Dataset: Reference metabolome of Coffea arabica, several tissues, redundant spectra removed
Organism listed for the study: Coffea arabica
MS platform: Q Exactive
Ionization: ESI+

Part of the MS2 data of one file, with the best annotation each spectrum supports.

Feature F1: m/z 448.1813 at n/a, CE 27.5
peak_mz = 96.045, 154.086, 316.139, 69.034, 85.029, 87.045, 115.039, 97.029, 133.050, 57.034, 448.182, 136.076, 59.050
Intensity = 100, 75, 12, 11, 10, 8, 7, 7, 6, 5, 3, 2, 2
ion = C5H6NO+, C8H12NO2+, C14H22NO7+ (loss of C5H8O4), C4H5O+, C4H5O2+, C4H7O2+, C5H7O3+, C5H5O2+, C5H9O4+, C3H5O+, C19H30NO11+ (precursor), -, -
Call: Best ion formula, uncertain: C19H30NO11+. Estimated probability 0.81.

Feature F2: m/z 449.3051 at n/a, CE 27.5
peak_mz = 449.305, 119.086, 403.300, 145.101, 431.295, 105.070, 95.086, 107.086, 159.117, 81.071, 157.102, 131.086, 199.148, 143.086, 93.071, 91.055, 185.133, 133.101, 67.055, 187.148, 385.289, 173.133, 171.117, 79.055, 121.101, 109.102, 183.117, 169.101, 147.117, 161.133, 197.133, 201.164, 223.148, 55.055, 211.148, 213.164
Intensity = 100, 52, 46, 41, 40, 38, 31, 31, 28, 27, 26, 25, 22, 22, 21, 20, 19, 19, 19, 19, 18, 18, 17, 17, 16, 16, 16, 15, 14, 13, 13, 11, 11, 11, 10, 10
ion = C30H41O3+ (precursor), C9H11+, C29H39O+ (loss of CH2O2), C11H13+, C30H39O2+ (loss of H2O), C8H9+, C7H11+, C8H11+, C12H15+, C6H9+, C12H13+, C10H11+, -, C11H11+, C7H9+, -, C14H17+, C10H13+, C5H7+, C14H19+, -, C13H17+, C13H15+, -, C9H13+, C8H13+, C14H15+, C13H13+, C11H15+, C12H17+, C15H17+, C15H21+, C17H19+, -, C16H19+, -
Call: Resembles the [M+H-2H2O]+ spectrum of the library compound (CC(C)=CC1CC(C2CCC3(C)C4=CCC5C(C)(C)C(O)CCC5(C)C4CC(C=O)=C23)C(O)O1, m/z 433.3101); the precursor differs by +O. Ion formula C30H41O3+. Probably an extra oxygen (hydroxylated or oxidized form); the site is not known. The link is tentative.

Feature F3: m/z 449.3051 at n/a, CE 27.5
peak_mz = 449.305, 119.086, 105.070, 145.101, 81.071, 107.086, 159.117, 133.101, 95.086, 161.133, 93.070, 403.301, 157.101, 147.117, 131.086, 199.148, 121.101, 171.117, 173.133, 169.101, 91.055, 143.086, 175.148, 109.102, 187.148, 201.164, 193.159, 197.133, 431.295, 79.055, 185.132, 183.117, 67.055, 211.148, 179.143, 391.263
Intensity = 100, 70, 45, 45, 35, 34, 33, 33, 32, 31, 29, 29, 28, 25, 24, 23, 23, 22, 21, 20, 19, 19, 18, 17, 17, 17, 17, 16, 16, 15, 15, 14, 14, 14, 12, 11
ion = C30H41O3+ (precursor), C9H11+, C8H9+, C11H13+, C6H9+, C8H11+, C12H15+, C10H13+, C7H11+, C12H17+, C7H9+, C29H39O+ (loss of CH2O2), C12H13+, C11H15+, C10H11+, -, C9H13+, C13H15+, C13H17+, C13H13+, -, C11H11+, -, C8H13+, C14H19+, C15H21+, -, C15H17+, C30H39O2+ (loss of H2O), -, C14H17+, C14H15+, C5H7+, C16H19+, -, -
Call: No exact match. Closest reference: a known compound, CC(C)=CC1CC(C2CCC3(C)C4=CCC5C(C)(C)C(O)CCC5(C)C4CC(C=O)=C23)C(O)O1 ([M+H-2H2O]+ 433.3101), shifted by +15.9949 (+O). Ion formula C30H41O3+. The link is tentative.

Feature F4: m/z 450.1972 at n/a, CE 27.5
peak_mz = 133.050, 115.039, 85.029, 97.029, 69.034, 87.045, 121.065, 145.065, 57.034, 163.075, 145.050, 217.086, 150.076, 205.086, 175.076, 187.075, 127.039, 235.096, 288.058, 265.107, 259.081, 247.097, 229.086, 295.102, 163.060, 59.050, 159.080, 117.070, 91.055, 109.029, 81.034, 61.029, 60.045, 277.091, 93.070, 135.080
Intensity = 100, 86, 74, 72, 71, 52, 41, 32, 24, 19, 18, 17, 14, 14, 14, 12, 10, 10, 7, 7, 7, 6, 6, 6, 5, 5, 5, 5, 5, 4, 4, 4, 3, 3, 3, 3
ion = C5H9O4+, C5H7O3+, C4H5O2+, C5H5O2+, C4H5O+, C4H7O2+, C8H9O+, C10H9O+, C3H5O+, C10H11O2+, C6H9O4+, C13H13O3+, C5H12NO4+, C12H13O3+, C11H11O2+, C12H11O2+, C6H7O3+, C13H15O4+, C7H14NO11+ (loss of C12H18), -, C11H15O7+ (loss of C8H17NO4), C14H15O4+, C14H13O3+, -, C6H11O5+, C3H7O+, C11H11O+, C9H9+, C7H7+, C6H5O2+, C5H5O+, -, -, -, -, -
Call: osmanthuside H, OCC1(O)COC(OCC2OC(OCCc3ccc(O)cc3)C(O)C(O)C2O)C1O or a close isomer (C19H28O11, [M+NH4]+). Estimated probability 0.91.

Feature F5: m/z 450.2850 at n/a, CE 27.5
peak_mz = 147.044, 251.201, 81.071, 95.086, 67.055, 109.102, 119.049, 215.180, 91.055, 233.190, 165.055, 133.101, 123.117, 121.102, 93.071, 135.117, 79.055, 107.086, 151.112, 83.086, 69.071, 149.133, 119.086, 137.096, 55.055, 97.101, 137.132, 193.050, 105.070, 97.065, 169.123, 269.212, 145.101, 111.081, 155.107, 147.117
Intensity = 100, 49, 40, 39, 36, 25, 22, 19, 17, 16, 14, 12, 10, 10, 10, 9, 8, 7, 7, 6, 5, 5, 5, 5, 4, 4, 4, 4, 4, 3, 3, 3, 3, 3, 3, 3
ion = C9H7O2+, C16H27O2+ (loss of C9H13NO4), C6H9+, C7H11+, C5H7+, C8H13+, C8H7O+, C16H23+, C7H7+, C16H25O+, C9H9O3+, C10H13+, C9H15+, C9H13+, C7H9+, C10H15+, C6H7+, C8H11+, C10H15O+, C6H11+, C5H9+, C11H17+, C9H11+, C9H13O+, C4H7+, C7H13+, C10H17+, -, -, -, -, -, -, -, -, -
Call: C25H40NO6+; most likely C25H36O6 as [M+NH4]+. No structure assigned. Estimated probability 0.97.

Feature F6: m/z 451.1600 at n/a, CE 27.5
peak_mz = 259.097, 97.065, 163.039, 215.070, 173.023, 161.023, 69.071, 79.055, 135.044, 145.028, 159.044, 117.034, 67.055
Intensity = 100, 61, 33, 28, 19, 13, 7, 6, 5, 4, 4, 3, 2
ion = C15H15O4+ (loss of C7H12O6), C6H9O+, C9H7O3+, C13H11O3+, -, C9H5O3+, C5H9+, C6H7+, C8H7O2+, C9H5O2+, -, -, -
Call: Best ion formula, uncertain: C22H27O10+. Estimated probability 0.82.

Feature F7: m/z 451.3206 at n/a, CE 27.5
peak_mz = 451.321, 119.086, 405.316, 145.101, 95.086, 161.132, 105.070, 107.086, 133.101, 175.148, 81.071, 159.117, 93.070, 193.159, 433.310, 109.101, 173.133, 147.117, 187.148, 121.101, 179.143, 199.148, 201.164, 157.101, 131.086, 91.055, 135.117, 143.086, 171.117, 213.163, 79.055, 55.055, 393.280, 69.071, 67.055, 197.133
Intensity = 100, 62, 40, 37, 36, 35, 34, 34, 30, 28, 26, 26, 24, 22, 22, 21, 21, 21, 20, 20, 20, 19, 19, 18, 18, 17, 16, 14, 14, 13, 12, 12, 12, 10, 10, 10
ion = C30H43O3+ (precursor), C9H11+, C29H41O+ (loss of CH2O2), C11H13+, C7H11+, C12H17+, C8H9+, C8H11+, C10H13+, C13H19+, C6H9+, C12H15+, C7H9+, -, C30H41O2+ (loss of H2O), C8H13+, C13H17+, C11H15+, C14H19+, C9H13+, -, C15H19+, -, C12H13+, C10H11+, C7H7+, C10H15+, C11H11+, C13H15+, -, C6H7+, -, -, C5H9+, C5H7+, C15H17+
Call: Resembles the [M+H]+ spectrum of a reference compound (CC1(C(=O)O)CCC2(C)CCC3(C)C(=C2C1)CC(=O)C1C2(C)CCC(=O)C(C)(C)C2CCC13C, m/z 469.3312); the precursor differs by -H2O. That gives C30H43O3+. Treat the relationship as a lead only.

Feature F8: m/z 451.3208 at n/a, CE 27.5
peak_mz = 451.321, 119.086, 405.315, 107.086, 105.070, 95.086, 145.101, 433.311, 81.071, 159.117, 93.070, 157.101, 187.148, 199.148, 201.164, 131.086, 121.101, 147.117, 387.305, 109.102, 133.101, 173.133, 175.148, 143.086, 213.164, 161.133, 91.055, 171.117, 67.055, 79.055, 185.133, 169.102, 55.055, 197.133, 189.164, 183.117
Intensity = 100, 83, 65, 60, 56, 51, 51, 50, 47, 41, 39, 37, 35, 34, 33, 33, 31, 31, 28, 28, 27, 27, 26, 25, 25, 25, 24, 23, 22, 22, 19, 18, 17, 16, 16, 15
ion = C30H43O3+ (precursor), C9H11+, C29H41O+ (loss of CH2O2), C8H11+, C8H9+, C7H11+, C11H13+, C30H41O2+ (loss of H2O), C6H9+, C12H15+, C7H9+, C12H13+, C14H19+, C15H19+, C15H21+, C10H11+, C9H13+, C11H15+, C29H39+ (loss of CH2O2 + H2O), C8H13+, C10H13+, C13H17+, C13H19+, C11H11+, C16H21+, C12H17+, C7H7+, C13H15+, C5H7+, C6H7+, C14H17+, C13H13+, C4H7+, C15H17+, C14H21+, C14H15+
Call: Composition C30H43O3+; not identified further. Estimated probability 1.00.

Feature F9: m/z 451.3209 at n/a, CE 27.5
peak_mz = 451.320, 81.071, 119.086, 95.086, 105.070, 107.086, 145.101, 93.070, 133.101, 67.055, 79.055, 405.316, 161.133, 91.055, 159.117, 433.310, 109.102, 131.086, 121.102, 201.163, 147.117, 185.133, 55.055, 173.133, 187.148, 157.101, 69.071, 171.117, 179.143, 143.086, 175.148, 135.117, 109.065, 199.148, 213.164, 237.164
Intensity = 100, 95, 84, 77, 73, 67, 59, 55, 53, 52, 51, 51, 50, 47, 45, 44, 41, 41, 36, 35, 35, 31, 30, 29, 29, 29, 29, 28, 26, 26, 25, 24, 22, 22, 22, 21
ion = C30H43O3+ (precursor), C6H9+, C9H11+, C7H11+, C8H9+, C8H11+, C11H13+, C7H9+, C10H13+, C5H7+, C6H7+, C29H41O+ (loss of CH2O2), C12H17+, C7H7+, C12H15+, C30H41O2+ (loss of H2O), C8H13+, C10H11+, C9H13+, C15H21+, C11H15+, C14H17+, C4H7+, C13H17+, C14H19+, C12H13+, C5H9+, C13H15+, C12H19O+, C11H11+, C13H19+, C10H15+, C7H9O+, C15H19+, C16H21+, C18H21+
Call: Composition C30H43O3+; not identified further. Estimated probability 1.00.

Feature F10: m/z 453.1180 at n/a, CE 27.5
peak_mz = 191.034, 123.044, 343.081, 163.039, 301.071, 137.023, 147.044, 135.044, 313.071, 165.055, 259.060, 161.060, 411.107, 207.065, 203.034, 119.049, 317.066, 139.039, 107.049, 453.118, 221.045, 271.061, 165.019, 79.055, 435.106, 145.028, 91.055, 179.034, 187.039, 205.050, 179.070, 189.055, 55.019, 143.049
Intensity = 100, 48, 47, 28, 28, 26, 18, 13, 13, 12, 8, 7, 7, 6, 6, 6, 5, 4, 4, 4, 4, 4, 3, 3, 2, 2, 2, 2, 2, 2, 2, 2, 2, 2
ion = C10H7O4+, C7H7O2+, C18H15O7+ (loss of C6H6O2), C9H7O3+, C16H13O6+ (loss of C8H8O3), C7H5O3+, C9H7O2+, C8H7O2+, C17H13O6+ (loss of C7H8O3), C9H9O3+, C14H11O5+ (loss of C10H10O4), C10H9O2+, C22H19O8+ (loss of C2H2O), C11H11O4+, C11H7O4+, C8H7O+, C16H13O7+ (loss of C8H8O2), C7H7O3+, C7H7O+, C24H21O9+ (precursor), -, -, -, -, -, -, -, -, -, -, -, -, -, -
Call: Composition C24H21O9+; not identified further. Estimated probability 1.00.

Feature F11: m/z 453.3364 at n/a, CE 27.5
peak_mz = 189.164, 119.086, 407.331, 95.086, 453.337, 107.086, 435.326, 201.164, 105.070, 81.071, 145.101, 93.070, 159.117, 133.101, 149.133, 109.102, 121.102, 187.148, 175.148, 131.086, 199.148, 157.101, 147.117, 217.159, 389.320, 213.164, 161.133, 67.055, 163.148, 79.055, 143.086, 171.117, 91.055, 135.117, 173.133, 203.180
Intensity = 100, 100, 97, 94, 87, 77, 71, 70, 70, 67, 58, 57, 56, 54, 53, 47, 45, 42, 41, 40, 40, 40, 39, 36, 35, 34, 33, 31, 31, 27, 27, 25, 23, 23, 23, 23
ion = C14H21+, C9H11+, C29H43O+ (loss of CH2O2), C7H11+, C30H45O3+ (precursor), C8H11+, C30H43O2+ (loss of H2O), C15H21+, C8H9+, C6H9+, C11H13+, C7H9+, C12H15+, C10H13+, C11H17+, C8H13+, C9H13+, C14H19+, C13H19+, C10H11+, C15H19+, C12H13+, C11H15+, C15H21O+, C29H41+ (loss of CH2O2 + H2O), C16H21+, C12H17+, C5H7+, C12H19+, C6H7+, C11H11+, C13H15+, C7H7+, C10H15+, C13H17+, C15H23+
Call: Composition C30H45O3+; not identified further. Likely class: Prenol lipids. Estimated probability 1.00.

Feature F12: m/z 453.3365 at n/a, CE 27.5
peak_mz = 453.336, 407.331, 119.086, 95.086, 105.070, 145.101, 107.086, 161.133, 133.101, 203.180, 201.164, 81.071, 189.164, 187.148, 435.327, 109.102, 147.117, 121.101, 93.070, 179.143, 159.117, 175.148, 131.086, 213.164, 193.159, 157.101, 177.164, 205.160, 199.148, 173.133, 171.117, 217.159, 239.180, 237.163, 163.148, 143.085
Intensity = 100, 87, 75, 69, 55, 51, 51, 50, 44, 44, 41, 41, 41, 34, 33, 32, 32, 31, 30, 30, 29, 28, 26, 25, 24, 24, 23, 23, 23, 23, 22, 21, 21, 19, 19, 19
ion = C30H45O3+ (precursor), C29H43O+ (loss of CH2O2), C9H11+, C7H11+, C8H9+, C11H13+, C8H11+, C12H17+, C10H13+, C15H23+, C15H21+, C6H9+, C14H21+, C14H19+, C30H43O2+ (loss of H2O), C8H13+, C11H15+, C9H13+, C7H9+, C12H19O+, C12H15+, C13H19+, C10H11+, C16H21+, C13H21O+, C12H13+, C13H21+, C14H21O+, C15H19+, C13H17+, C13H15+, C15H21O+, C18H23+, -, C12H19+, C11H11+
Call: Composition C30H45O3+; not identified further. Estimated probability 0.99.

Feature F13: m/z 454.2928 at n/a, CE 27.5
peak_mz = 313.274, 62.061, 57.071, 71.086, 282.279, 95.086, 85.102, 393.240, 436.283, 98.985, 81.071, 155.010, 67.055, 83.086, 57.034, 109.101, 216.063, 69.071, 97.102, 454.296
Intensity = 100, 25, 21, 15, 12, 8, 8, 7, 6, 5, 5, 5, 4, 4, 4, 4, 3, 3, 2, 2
ion = C19H37O3+ (loss of C2H8NO4P), C2H8NO+, C4H9+, C5H11+, C18H36NO+ (loss of C3H9O6P), C7H11+, C6H13+, C19H38O6P+ (loss of C2H7NO), C21H43NO6P+ (loss of H2O), H4O4P+, C6H9+, C3H8O5P+, C5H7+, -, -, -, -, -, -, C21H45NO7P+ (precursor)
Call: [M+H]+ of LPE 16:0, C21H44NO7P (rule-based lipid annotation).

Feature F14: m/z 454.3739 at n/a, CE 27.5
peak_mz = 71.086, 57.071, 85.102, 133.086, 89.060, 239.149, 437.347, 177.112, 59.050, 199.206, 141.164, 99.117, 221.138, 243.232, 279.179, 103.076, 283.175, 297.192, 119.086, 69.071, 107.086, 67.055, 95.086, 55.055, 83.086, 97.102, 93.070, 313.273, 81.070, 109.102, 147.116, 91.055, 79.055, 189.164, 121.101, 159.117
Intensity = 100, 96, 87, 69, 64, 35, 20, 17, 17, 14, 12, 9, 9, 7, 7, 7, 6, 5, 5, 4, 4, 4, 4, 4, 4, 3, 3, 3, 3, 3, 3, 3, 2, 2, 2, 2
ion = C5H11+, C4H9+, C6H13+, C6H13O3+, C4H9O2+, C10H23O6+, C23H49O7+ (loss of NH3), C8H17O4+, C3H7O+, C13H27O+, C10H21+, C7H15+, C10H21O5+, C15H31O2+, -, C5H11O2+, C12H27O7+ (loss of C11H25N), C13H29O7+ (loss of C10H23N), C9H11+, C5H9+, C8H11+, C5H7+, -, -, -, -, -, -, -, -, -, -, -, -, -, -
Call: C23H52NO7+; most likely C23H48O7 as [M+NH4]+. No structure assigned. Estimated probability 0.98.
Candidates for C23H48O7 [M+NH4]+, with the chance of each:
  CCCCCCCCCCOCC(C)OCCOCCOCCOCCOCCO (in silico) (0.17)
  none of these (0.83)

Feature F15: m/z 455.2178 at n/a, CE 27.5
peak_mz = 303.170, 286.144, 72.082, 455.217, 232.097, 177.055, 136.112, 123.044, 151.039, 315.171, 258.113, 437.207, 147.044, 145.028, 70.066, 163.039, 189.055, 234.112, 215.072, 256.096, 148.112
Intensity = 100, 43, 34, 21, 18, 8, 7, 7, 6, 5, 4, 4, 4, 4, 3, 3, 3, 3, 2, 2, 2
ion = C17H23N2O3+ (loss of C8H8O3), C17H20NO3+ (loss of C8H11NO3), C4H10N+, C25H31N2O6+ (precursor), C13H14NO3+, C10H9O3+, C9H14N+, C7H7O2+, C8H7O3+, C18H23N2O3+ (loss of C7H8O3), C15H16NO3+ (loss of C10H15NO3), C25H29N2O5+ (loss of H2O), -, -, -, -, -, -, -, -, -
Call: Composition C25H31N2O6+; not identified further. Estimated probability 0.98.

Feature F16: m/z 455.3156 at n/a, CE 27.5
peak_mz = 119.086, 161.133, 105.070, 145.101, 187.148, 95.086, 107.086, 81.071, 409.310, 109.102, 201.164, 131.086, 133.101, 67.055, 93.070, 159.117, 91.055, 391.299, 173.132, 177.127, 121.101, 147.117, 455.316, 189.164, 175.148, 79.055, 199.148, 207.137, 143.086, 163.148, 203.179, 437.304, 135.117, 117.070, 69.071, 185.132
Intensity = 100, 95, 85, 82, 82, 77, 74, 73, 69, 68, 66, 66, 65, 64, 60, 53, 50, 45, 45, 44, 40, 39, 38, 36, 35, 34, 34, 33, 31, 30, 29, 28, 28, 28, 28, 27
ion = C9H11+, C12H17+, C8H9+, C11H13+, C14H19+, C7H11+, C8H11+, C6H9+, C28H41O2+ (loss of CH2O2), C8H13+, C15H21+, C10H11+, C10H13+, C5H7+, C7H9+, C12H15+, C7H7+, C28H39O+ (loss of CH2O2 + H2O), C13H17+, -, C9H13+, C11H15+, C29H43O4+ (precursor), C14H21+, C13H19+, C6H7+, C15H19+, -, C11H11+, C12H19+, C15H23+, -, C10H15+, C9H9+, C5H9+, C14H17+
Call: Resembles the [M+H-H2O]+ spectrum of Asiatic Acid (CC1CCC2(C(=O)O)CCC3(C)C(=CCC4C5(C)CC(O)C(O)C(C)(CO)C5CCC43C)C2C1C, m/z 471.3469); the precursor differs by -CH4. That gives C29H43O4+. The formula is firmer than the structure.

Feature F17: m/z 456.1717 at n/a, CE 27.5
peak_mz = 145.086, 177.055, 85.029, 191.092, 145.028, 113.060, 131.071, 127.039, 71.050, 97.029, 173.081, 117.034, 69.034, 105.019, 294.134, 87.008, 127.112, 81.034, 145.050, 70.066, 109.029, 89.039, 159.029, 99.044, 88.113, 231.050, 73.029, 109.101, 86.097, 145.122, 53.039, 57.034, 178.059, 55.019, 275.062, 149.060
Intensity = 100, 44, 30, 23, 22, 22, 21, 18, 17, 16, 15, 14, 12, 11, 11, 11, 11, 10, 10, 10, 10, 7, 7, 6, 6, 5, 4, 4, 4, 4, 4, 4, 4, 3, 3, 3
ion = C7H13O3+, C10H9O3+, C4H5O2+, C8H15O5+, C9H5O2+, C6H9O2+, C6H11O3+, C6H7O3+, C4H7O+, C5H5O2+, C8H13O4+, C8H5O+, C4H5O+, C3H5O4+, C15H20NO5+ (loss of C2H10O8), C3H3O3+, C8H15O+, C5H5O+, C6H9O4+, -, C6H5O2+, C7H5+, C6H7O5+, C5H7O2+, -, C9H11O7+, C3H5O2+, C8H13+, -, C8H17O2+, -, -, -, -, -, -
Call: C17H30NO13+; most likely C17H26O13 as [M+NH4]+. No structure assigned. Estimated probability 0.96.

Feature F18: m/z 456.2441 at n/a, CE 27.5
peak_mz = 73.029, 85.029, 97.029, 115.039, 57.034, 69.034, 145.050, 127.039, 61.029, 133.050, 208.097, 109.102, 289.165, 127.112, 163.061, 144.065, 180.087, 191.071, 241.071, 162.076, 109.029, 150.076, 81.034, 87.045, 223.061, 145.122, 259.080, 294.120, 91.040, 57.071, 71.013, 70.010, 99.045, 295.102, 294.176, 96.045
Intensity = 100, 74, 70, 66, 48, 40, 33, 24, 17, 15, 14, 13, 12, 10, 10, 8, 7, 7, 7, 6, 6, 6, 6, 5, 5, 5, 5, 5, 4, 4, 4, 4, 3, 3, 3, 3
ion = C3H5O2+, C4H5O2+, C5H5O2+, C5H7O3+, C3H5O+, C4H5O+, C6H9O4+, C6H7O3+, C2H5O2+, C5H9O4+, C11H14NO3+, C8H13+, C14H25O6+ (loss of C5H13NO5), C8H15O+, C6H11O5+, -, C6H14NO5+, C11H11O3+, C11H13O6+, C6H12NO4+, C6H5O2+, C5H12NO4+, C5H5O+, C4H7O2+, C11H11O5+, C8H17O2+, -, C11H20NO8+ (loss of C8H18O3), C3H7O3+, C4H9+, C3H3O2+, -, -, -, -, -
Call: C19H38NO11+; most likely C19H34O11 as [M+NH4]+. No structure assigned. Estimated probability 0.99.
Candidates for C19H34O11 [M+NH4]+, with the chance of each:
  CCCCCCCC(=O)OC1OC(COC2OCC(O)C(O)C2O)C(O)C(O)C1O (in silico) (0.21)
  none of these (0.79)
